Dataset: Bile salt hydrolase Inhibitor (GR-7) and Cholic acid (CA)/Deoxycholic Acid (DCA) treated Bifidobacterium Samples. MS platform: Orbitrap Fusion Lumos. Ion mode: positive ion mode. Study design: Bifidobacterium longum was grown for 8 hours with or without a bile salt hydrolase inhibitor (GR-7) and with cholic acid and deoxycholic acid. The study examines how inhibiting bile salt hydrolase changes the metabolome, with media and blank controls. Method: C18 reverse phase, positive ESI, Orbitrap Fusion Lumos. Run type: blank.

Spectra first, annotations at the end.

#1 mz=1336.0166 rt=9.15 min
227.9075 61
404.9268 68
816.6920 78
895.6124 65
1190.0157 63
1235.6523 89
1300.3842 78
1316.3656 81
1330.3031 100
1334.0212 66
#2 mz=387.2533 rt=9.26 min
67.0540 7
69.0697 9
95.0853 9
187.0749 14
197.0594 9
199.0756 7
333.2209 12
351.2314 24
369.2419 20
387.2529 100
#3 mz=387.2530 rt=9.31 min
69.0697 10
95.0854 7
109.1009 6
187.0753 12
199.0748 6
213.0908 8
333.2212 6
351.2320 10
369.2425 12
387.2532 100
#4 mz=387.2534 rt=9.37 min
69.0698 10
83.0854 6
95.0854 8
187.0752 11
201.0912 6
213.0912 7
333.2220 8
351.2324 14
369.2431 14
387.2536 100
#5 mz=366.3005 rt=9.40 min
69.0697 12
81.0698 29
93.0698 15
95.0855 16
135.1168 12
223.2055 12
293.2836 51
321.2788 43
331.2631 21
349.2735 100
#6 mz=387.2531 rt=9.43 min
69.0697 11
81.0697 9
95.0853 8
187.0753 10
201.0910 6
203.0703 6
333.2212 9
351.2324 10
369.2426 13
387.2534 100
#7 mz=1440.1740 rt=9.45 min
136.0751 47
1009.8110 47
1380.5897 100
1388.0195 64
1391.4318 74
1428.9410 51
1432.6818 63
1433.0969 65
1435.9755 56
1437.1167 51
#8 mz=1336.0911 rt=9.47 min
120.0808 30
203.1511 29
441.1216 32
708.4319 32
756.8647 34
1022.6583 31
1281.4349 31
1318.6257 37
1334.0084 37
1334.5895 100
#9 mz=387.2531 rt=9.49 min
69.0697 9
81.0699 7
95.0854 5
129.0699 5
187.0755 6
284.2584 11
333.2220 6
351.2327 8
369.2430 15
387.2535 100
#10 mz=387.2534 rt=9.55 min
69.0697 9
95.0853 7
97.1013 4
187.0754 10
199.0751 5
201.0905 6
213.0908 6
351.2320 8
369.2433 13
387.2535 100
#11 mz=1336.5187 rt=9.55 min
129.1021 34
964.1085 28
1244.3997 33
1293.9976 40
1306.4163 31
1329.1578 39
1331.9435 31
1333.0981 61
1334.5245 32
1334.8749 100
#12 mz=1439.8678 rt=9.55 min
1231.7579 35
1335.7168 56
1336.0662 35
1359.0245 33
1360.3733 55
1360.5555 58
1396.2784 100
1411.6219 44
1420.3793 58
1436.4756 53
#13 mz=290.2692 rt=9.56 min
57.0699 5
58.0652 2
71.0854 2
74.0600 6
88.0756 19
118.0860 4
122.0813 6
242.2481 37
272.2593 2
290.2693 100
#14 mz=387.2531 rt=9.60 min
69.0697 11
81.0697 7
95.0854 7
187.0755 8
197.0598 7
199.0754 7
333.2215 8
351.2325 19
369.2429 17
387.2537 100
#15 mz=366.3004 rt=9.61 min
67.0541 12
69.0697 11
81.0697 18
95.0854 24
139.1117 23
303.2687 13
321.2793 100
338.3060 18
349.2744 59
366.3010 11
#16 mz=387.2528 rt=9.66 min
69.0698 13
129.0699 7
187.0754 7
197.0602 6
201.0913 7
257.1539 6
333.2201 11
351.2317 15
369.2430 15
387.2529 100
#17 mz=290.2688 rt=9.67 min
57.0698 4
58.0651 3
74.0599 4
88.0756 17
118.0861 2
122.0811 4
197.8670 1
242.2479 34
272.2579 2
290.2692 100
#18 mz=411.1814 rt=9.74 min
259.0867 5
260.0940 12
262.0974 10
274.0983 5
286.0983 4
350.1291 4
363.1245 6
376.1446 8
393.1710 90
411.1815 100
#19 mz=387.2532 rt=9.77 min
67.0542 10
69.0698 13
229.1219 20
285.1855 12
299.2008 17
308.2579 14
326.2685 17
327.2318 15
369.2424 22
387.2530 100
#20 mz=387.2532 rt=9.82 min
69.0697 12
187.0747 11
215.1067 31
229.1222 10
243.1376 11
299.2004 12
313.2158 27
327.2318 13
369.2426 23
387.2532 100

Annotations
1 (1336.0166): Unassigned.
2 (387.2533): Ion formula C24H35O4+; adduct and structure open.
Fragment ions: 67.0540 C5H7+; 69.0697 C5H9+; 95.0853 C7H11+; 187.0749 C12H11O2+; 197.0594 C13H9O2+; 199.0756 C13H11O2+; 333.2209 C24H29O+; 351.2314 C24H31O2+; 369.2419 C24H33O3+; 387.2529 C24H35O4+ (precursor)
3 (387.2530): Ion formula C24H35O4+; adduct and structure open. (p = 1.00).
Fragment ions: 69.0697 C5H9+; 95.0854 C7H11+; 109.1009 C8H13+; 187.0753 C12H11O2+; 199.0748 C13H11O2+; 213.0908 C14H13O2+; 333.2212 C24H29O+; 351.2320 C24H31O2+; 369.2425 C24H33O3+; 387.2532 C24H35O4+ (precursor)
4 (387.2534): Ion formula C24H35O4+; adduct and structure open.
Fragment ions: 69.0698 C5H9+; 83.0854 C6H11+; 95.0854 C7H11+; 187.0752 C12H11O2+; 201.0912 C13H13O2+; 213.0912 C14H13O2+; 333.2220 C24H29O+; 351.2324 C24H31O2+; 369.2431 C24H33O3+; 387.2536 C24H35O4+ (precursor)
5 (366.3005): Ion formula C22H40NO3+; adduct and structure open. Class: Fatty Acyls.
Fragment ions: 69.0697 C5H9+; 81.0698 C6H9+; 93.0698 C7H9+; 95.0855 C7H11+; 135.1168 C10H15+; 223.2055 C15H27O+; 293.2836 C20H37O+; 321.2788 C21H37O2+; 331.2631 C22H35O2+; 349.2735 C22H37O3+
Candidates for C22H36O3 [M+NH4]+, with the chance of each: Anacardic acid, CCCCCCCCCCCCCCCc1cccc(O)c1C(=O)O 0.18; none of these 0.82
6 (387.2531): Ion formula C24H35O4+; adduct and structure open. (p = 1.00).
Fragment ions: 69.0697 C5H9+; 81.0697 C6H9+; 95.0853 C7H11+; 187.0753 C12H11O2+; 201.0910 C13H13O2+; 203.0703 C12H11O3+; 333.2212 C24H29O+; 351.2324 C24H31O2+; 369.2426 C24H33O3+; 387.2534 C24H35O4+ (precursor)
7 (1440.1740): Unknown.
8 (1336.0911): Unknown.
9 (387.2531): Ion formula C24H35O4+; adduct and structure open.
Fragment ions: 69.0697 C5H9+; 81.0699 C6H9+; 95.0854 C7H11+; 129.0699 C10H9+; 187.0755 C12H11O2+; 333.2220 C24H29O+; 351.2327 C24H31O2+; 369.2430 C24H33O3+; 387.2535 C24H35O4+ (precursor)
10 (387.2534): Ion formula C24H35O4+; adduct and structure open.
Fragment ions: 69.0697 C5H9+; 95.0853 C7H11+; 97.1013 C7H13+; 187.0754 C12H11O2+; 199.0751 C13H11O2+; 201.0905 C13H13O2+; 213.0908 C14H13O2+; 351.2320 C24H31O2+; 369.2433 C24H33O3+; 387.2535 C24H35O4+ (precursor)
Candidates for C24H34O4 [M+H]+, with the chance of each: Bufalin, CC12CCC(O)CC1CCC1C2CCC2(C)C(c3ccc(=O)oc3)CCC12O 0.14; none of these 0.86
11 (1336.5187): Unassigned.
12 (1439.8678): Unknown.
13 (290.2692): Ion C16H36NO3+, likely [M+H]+ of C16H35NO3; structure open. Class: Organonitrogen compounds.
Fragment ions: 57.0699 C4H9+; 58.0652 C3H8N+; 71.0854 C5H11+; 74.0600 C3H8NO+; 88.0756 C4H10NO+; 118.0860 C5H12NO2+; 122.0813 C4H12NO3+; 242.2481 C15H32NO+; 290.2693 C16H36NO3+ (precursor)
Candidates for C16H35NO3 [M+H]+, with the chance of each: N,N-bis(2-hydroxyethyl)dodecan-1-amine oxide, CCCCCCCCCCCC[N+]([O-])(CCO)CCO 0.49; none of these 0.51
14 (387.2531): Ion formula C24H35O4+; adduct and structure open. (p = 1.00).
Fragment ions: 69.0697 C5H9+; 81.0697 C6H9+; 95.0854 C7H11+; 187.0755 C12H11O2+; 197.0598 C13H9O2+; 199.0754 C13H11O2+; 333.2215 C24H29O+; 351.2325 C24H31O2+; 369.2429 C24H33O3+; 387.2537 C24H35O4+ (precursor)
15 (366.3004): Ion C22H40NO3+, likely [M+H]+ of C22H39NO3; structure open. (p = 0.84).
Fragment ions: 67.0541 C5H7+; 69.0697 C5H9+; 81.0697 C6H9+; 95.0854 C7H11+; 139.1117 C9H15O+; 303.2687 C21H35O+; 321.2793 C21H37O2+; 338.3060 C21H40NO2+; 349.2744 C22H37O3+; 366.3010 C22H40NO3+ (precursor)
16 (387.2528): Ion formula C24H35O4+; adduct and structure open.
Fragment ions: 69.0698 C5H9+; 129.0699 C10H9+; 187.0754 C12H11O2+; 197.0602 C13H9O2+; 201.0913 C13H13O2+; 257.1539 C17H21O2+; 333.2201 C24H29O+; 351.2317 C24H31O2+; 369.2430 C24H33O3+; 387.2529 C24H35O4+ (precursor)
17 (290.2688): Ion formula C16H36NO3+; adduct and structure open. (p = 0.99).
Fragment ions: 57.0698 C4H9+; 58.0651 C3H8N+; 74.0599 C3H8NO+; 88.0756 C4H10NO+; 118.0861 C5H12NO2+; 122.0811 C4H12NO3+; 242.2479 C15H32NO+; 272.2579 C16H34NO2+; 290.2692 C16H36NO3+ (precursor)
18 (411.1814): Ion formula C25H23N4O2+; adduct and structure open. (p = 0.99).
Fragment ions: 259.0867 C17H11N2O+; 260.0940 C17H12N2O+•; 262.0974 C16H12N3O+; 350.1291 C23H16N3O+; 363.1245 C23H15N4O+; 376.1446 C25H18N3O+; 393.1710 C25H21N4O+; 411.1815 C25H23N4O2+ (precursor)
19 (387.2532): Best ion formula, uncertain: C24H35O4+. (p = 0.59).
Fragment ions: 67.0542 C5H7+; 69.0698 C5H9+; 229.1219 C15H17O2+; 285.1855 C19H25O2+; 299.2008 C20H27O2+; 327.2318 C22H31O2+; 369.2424 C24H33O3+; 387.2530 C24H35O4+ (precursor)
20 (387.2532): Best ion formula, uncertain: C24H35O4+. (p = 0.86).
Fragment ions: 69.0697 C5H9+; 187.0747 C12H11O2+; 215.1067 C14H15O2+; 229.1222 C15H17O2+; 243.1376 C16H19O2+; 299.2004 C20H27O2+; 313.2158 C21H29O2+; 327.2318 C22H31O2+; 369.2426 C24H33O3+; 387.2532 C24H35O4+ (precursor)
